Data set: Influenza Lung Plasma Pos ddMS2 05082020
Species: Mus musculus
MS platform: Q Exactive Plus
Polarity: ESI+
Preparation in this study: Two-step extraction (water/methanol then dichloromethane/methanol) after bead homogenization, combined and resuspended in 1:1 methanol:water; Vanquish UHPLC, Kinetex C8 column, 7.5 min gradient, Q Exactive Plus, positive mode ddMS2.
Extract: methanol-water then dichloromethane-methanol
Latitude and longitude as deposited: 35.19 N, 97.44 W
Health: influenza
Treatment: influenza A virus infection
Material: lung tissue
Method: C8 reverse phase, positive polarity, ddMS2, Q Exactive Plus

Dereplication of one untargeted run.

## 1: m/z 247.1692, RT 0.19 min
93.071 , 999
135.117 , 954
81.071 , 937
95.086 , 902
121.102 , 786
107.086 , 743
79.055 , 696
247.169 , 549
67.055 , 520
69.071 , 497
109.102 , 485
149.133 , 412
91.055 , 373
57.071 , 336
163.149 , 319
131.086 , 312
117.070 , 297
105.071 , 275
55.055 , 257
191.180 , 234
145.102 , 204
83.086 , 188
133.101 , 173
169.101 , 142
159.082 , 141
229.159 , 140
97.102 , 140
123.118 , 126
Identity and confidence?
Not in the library, but it fragments like FA 18:4 offset by -30.0470 = -C2H6. That gives C16H22O2 ([M+H]+). The link is tentative.
Fragment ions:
  m/z 55.055 C4H7+ loss of C12H16O2
  m/z 57.071 C4H9+ loss of C12H14O2
  m/z 67.055 C5H7+ loss of C11H16O2
  m/z 69.071 C5H9+ loss of C11H14O2
  m/z 79.055 C6H7+ loss of C10H16O2
  m/z 81.071 C6H9+ loss of C10H14O2
  m/z 83.086 C6H11+ loss of C10H12O2
  m/z 91.055 C7H7+ loss of C9H16O2
  m/z 93.071 C7H9+ loss of C9H14O2
  m/z 95.086 C7H11+ loss of C9H12O2
  m/z 97.102 C7H13+ loss of C9H10O2
  m/z 105.071 C8H9+ loss of C8H14O2
  m/z 107.086 C8H11+ loss of C8H12O2
  m/z 109.102 C8H13+ loss of C8H10O2
  m/z 117.070 C9H9+ loss of C7H14O2
  m/z 121.102 C9H13+ loss of C7H10O2
  m/z 123.118 C9H15+ loss of C7H8O2
  m/z 131.086 C10H11+ loss of C6H12O2
  m/z 133.101 C10H13+ loss of C6H10O2
  m/z 135.117 C10H15+ loss of C6H8O2
  m/z 145.102 C11H13+ loss of C5H10O2
  m/z 149.133 C11H17+ loss of C5H6O2
  m/z 163.149 C12H19+ loss of C4H4O2
  m/z 169.101 C13H13+ loss of C3H10O2
  m/z 247.169 C16H23O2+ precursor

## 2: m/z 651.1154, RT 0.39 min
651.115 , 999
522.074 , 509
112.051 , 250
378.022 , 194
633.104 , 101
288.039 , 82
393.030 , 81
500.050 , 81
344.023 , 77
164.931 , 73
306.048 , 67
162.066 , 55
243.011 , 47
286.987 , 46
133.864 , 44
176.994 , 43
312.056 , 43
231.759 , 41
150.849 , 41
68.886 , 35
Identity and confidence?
Level 4: C22H26BrF3N8O7 | [M+H]+.
Fragment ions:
  m/z 112.051 C4H6N3O+
  m/z 164.931 C2H2BrN2O2+
  m/z 522.074 C17H20BrF3N7O4+ loss of C5H7NO3
  m/z 633.104 C22H25BrF3N8O6+ loss of H2O
  m/z 651.115 C22H27BrF3N8O7+ precursor

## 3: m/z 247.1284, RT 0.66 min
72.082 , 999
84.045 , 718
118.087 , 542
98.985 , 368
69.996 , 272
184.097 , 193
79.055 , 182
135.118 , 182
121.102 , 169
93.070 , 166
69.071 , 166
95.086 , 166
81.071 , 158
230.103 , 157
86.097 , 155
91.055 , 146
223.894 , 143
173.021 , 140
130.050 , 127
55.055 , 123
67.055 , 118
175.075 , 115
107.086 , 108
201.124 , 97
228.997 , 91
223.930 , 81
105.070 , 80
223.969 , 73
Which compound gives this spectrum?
C10H19N2O5+; most likely C10H18N2O5 as [M+H]+. No structure assigned.
Fragment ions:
  m/z 55.055 C4H7+ loss of C6H12N2O5
  m/z 67.055 C5H7+ loss of C5H12N2O5
  m/z 69.071 C5H9+ loss of C5H10N2O5
  m/z 72.082 C4H10N+ loss of C6H9NO5
  m/z 79.055 C6H7+ loss of C4H12N2O5
  m/z 81.071 C6H9+ loss of C4H10N2O5
  m/z 84.045 C4H6NO+ loss of C6H13NO4
  m/z 86.097 C5H12N+ loss of C5H7NO5
  m/z 91.055 C7H7+ loss of C3H12N2O5
  m/z 93.070 C7H9+ loss of C3H10N2O5
  m/z 95.086 C7H11+ loss of C3H8N2O5
  m/z 105.070 C8H9+ loss of C2H10N2O5
  m/z 107.086 C8H11+ loss of C2H8N2O5
  m/z 118.087 C5H12NO2+ loss of C5H7NO3
  m/z 121.102 C9H13+ loss of CH6N2O5
  m/z 130.050 C5H8NO3+ loss of C5H11NO2
  m/z 184.097 C9H14NO3+ loss of CH5NO2
  m/z 201.124 C9H17N2O3+ loss of CH2O2
  m/z 230.103 C10H16NO5+ loss of NH3
Ranked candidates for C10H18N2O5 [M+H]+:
  gamma-glutamylvaline, CC(C)C(NC(=O)CCC(N)C(=O)O)C(=O)O 51%
  2-amino-5-[[(1S)-1-carboxybutyl]amino]-5-oxopentanoic acid, CCCC(NC(=O)CCC(N)C(=O)O)C(=O)O 5%
  H-glu-val-oh, CC(C)C(NC(=O)C(N)CCC(=O)O)C(=O)O 3%
  not listed 41%

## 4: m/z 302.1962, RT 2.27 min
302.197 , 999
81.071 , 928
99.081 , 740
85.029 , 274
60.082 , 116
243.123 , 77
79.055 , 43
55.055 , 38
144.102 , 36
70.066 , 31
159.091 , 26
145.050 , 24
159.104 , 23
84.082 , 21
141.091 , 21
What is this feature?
C15H28NO5+; most likely C15H27NO5 as [M+H]+. No structure assigned.
Fragment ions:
  m/z 55.055 C4H7+
  m/z 60.082 C3H10N+
  m/z 79.055 C6H7+
  m/z 81.071 C6H9+
  m/z 85.029 C4H5O2+
  m/z 99.081 C6H11O+
  m/z 243.123 C12H19O5+ loss of C3H9N
  m/z 302.197 C15H28NO5+ precursor
Ranked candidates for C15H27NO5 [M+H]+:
  CC1CCCC(CC(=O)OC(CC(=O)[O-])C[N+](C)(C)C)O1 (in silico) 12%
  CCC1CCC(CC(=O)OC(CC(=O)[O-])C[N+](C)(C)C)O1 (in silico) 3%
  not listed 85%

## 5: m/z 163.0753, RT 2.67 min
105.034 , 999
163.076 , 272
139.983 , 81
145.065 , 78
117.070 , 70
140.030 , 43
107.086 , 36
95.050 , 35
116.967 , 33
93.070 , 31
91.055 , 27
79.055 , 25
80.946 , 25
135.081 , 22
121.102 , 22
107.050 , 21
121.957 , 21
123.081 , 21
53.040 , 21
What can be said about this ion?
The ion is C10H11O2+.
Fragment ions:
  m/z 105.034 C7H5O+ loss of C3H6O
  m/z 117.070 C9H9+ loss of CH2O2
  m/z 145.065 C10H9O+ loss of H2O
  m/z 163.076 C10H11O2+ precursor

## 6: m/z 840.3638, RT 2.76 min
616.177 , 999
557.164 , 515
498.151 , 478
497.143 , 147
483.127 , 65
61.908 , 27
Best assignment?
No confident match or formula.

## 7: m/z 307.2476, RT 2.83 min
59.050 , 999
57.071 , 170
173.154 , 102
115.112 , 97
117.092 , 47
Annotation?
C16H35O5+; most likely C16H34O5 as [M+H]+. No structure assigned.
Fragment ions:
  m/z 57.071 C4H9+
  m/z 59.050 C3H7O+
  m/z 115.112 C7H15O+ loss of C9H20O4
  m/z 117.092 C6H13O2+ loss of C10H22O3
  m/z 173.154 C10H21O2+ loss of C6H14O3
Ranked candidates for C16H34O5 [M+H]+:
  CCCCOCC(C)OCC(C)OCC(C)OCC(C)O 30%
  3-[3-[3-(3-butoxypropoxy)propoxy]propoxy]propan-1-ol, CCCCOCCCOCCCOCCCOCCCO 24%
  2-[2-[2-(2-butoxypropoxy)propoxy]propoxy]propan-1-ol, CCCCOC(C)COC(C)COC(C)COC(C)CO 5%
  not listed 41%

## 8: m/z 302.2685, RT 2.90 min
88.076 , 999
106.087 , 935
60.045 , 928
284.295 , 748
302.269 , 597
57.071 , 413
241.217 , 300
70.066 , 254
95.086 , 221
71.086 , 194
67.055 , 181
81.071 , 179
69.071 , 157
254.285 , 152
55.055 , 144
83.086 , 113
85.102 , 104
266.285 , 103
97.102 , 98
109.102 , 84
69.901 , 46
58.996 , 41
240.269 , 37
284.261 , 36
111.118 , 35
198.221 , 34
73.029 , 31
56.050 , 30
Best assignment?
C17H36NO3+; most likely C17H35NO3 as [M+H]+. No structure assigned.
Fragment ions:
  m/z 55.055 C4H7+
  m/z 57.071 C4H9+
  m/z 60.045 C2H6NO+
  m/z 67.055 C5H7+
  m/z 69.071 C5H9+
  m/z 70.066 C4H8N+
  m/z 71.086 C5H11+
  m/z 81.071 C6H9+
  m/z 83.086 C6H11+
  m/z 85.102 C6H13+
  m/z 88.076 C4H10NO+
  m/z 95.086 C7H11+
  m/z 97.102 C7H13+
  m/z 106.087 C4H12NO2+ loss of C13H24O
  m/z 109.102 C8H13+ loss of C9H23NO3
  m/z 302.269 C17H36NO3+ precursor
Ranked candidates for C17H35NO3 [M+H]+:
  N,N-bis(2-hydroxyethyl)tridecanamide, CCCCCCCCCCCCC(=O)N(CCO)CCO 33%
  not listed 67%

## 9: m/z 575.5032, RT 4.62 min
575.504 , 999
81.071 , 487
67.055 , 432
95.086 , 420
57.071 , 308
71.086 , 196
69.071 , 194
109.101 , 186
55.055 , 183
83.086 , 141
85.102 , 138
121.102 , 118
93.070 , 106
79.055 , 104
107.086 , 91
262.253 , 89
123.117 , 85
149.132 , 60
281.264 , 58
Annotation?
The ion is C37H67O4+.
Fragment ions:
  m/z 55.055 C4H7+
  m/z 57.071 C4H9+
  m/z 67.055 C5H7+
  m/z 69.071 C5H9+
  m/z 71.086 C5H11+
  m/z 79.055 C6H7+
  m/z 81.071 C6H9+
  m/z 83.086 C6H11+
  m/z 85.102 C6H13+
  m/z 93.070 C7H9+
  m/z 95.086 C7H11+
  m/z 107.086 C8H11+
  m/z 109.101 C8H13+
  m/z 121.102 C9H13+
  m/z 123.117 C9H15+
  m/z 575.504 C37H67O4+ precursor
